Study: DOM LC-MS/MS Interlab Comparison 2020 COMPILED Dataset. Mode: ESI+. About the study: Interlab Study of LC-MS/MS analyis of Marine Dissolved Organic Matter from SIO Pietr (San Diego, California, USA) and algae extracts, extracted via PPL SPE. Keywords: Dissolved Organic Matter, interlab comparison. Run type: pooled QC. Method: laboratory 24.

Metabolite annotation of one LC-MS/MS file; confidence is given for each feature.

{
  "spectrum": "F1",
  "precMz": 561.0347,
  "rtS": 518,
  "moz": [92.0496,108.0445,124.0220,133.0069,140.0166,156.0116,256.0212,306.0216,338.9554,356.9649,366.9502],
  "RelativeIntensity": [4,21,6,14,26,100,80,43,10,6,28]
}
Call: Not annotated.

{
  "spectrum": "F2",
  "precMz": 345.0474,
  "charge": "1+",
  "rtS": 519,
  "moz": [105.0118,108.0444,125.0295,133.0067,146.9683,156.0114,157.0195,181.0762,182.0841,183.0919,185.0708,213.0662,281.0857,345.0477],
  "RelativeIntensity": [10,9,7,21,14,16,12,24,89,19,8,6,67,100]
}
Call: C15H13N4O2S2+; most likely C15H12N4O2S2 as [M+H]+. No structure assigned. Estimated probability 0.96.
Peaks:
  345.0477 = C15H13N4O2S2+ (precursor)
  281.0857 = C15H13N4S+ (O2S lost)
  213.0662 = C12H9N2O2+
  185.0708 = C11H9N2O+
  183.0919 = C12H11N2+
  182.0841 = C12H10N2+•
  157.0195 = C6H7NO2S+•
  156.0114 = C6H6NO2S+
  146.9683 = C3H3N2OS2+
  133.0067 = C3H5N2O2S+
  108.0444 = C6H6NO+
  105.0118 = C2H5N2OS+

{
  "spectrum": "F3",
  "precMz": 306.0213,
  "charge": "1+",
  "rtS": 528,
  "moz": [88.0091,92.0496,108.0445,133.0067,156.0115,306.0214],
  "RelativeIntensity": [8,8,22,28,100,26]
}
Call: Ion C9H12N3O5S2+; neutral C9H11N3O5S2, RDBE 6; structure open.
Peaks:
  306.0214 = C9H12N3O5S2+ (precursor)
  156.0115 = C6H6NO2S+
  133.0067 = C3H5N2O2S+
  108.0445 = C6H6NO+
  92.0496 = C6H6N+

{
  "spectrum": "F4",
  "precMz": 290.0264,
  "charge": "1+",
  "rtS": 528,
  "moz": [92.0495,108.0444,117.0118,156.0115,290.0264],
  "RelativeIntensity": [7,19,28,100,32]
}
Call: C9H12N3O4S2+; most likely C9H11N3O4S2 as [M+H]+. No structure assigned. Estimated probability 0.99.
Peaks:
  290.0264 = C9H12N3O4S2+ (precursor)
  156.0115 = C6H6NO2S+
  117.0118 = C3H5N2OS+
  108.0444 = C6H6NO+
  92.0495 = C6H6N+

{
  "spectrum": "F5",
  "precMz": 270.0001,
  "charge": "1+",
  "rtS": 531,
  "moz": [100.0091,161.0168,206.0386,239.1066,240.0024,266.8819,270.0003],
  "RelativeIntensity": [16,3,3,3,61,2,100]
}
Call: Best formula C9H7N3O3S2 as [M+H]+; not identified further.
Peaks:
  270.0003 = C9H8N3O3S2+ (precursor)
  206.0386 = C9H8N3OS+ (O2S lost)
  161.0168 = C8H5N2S+

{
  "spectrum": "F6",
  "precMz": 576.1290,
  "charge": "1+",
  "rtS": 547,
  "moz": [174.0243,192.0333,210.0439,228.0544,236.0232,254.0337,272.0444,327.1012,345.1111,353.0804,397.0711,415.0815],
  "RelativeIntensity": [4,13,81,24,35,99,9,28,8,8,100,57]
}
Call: Not annotated.

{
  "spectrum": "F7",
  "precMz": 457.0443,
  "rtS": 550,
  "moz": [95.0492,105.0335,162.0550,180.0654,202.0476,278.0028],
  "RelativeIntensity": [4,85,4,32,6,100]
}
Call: Unknown.

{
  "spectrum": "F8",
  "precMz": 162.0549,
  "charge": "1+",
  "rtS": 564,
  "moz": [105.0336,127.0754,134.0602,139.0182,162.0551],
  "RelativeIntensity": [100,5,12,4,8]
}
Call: Ion formula C9H8NO2+; adduct and structure open. Estimated probability 0.99.
Peaks:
  162.0551 = C9H8NO2+ (precursor)
  134.0602 = C8H8NO+ (CO lost)
  105.0336 = C7H5O+ (C2H3NO lost)
Candidates, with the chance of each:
  2-phenyloxazol-5(4H)-one, O=C1CN=C(c2ccccc2)O1 as [M+H]+: 17%
  Hippuric acid, O=C(O)CNC(=O)c1ccccc1 as [M+H-H2O]+: 5%
  not listed: 78%

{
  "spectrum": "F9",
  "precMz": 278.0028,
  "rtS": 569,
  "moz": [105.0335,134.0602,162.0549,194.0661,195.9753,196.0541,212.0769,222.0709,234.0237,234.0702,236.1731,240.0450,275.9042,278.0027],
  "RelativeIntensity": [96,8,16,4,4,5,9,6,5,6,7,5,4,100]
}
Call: Not annotated.

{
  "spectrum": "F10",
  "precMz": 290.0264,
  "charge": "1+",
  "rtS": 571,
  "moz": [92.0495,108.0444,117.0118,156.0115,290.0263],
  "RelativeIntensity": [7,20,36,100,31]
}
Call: C9H12N3O4S2+; most likely C9H11N3O4S2 as [M+H]+. No structure assigned. Estimated probability 0.99.
Peaks:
  290.0263 = C9H12N3O4S2+ (precursor)
  156.0115 = C6H6NO2S+
  117.0118 = C3H5N2OS+
  108.0444 = C6H6NO+
  92.0495 = C6H6N+

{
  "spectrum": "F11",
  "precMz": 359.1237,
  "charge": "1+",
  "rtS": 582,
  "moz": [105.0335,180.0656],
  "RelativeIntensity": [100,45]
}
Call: Ion formula C18H19N2O6+; adduct and structure open. Estimated probability 1.00.
Peaks:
  180.0656 = C9H10NO3+
  105.0335 = C7H5O+
Candidates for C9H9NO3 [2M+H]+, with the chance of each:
  Hippuric acid, O=C(O)CNC(=O)c1ccccc1: 30%
  not listed: 70%

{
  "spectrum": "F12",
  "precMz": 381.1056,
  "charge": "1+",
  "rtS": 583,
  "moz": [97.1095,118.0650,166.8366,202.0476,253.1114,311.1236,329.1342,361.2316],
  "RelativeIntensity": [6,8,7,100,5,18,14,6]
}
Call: Ion formula C18H18N2NaO6+; adduct and structure open. This ion alone may not settle the call. Estimated probability 0.98.
Peaks:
  202.0476 = C9H9NNaO3+
  118.0650 = C8H8N+
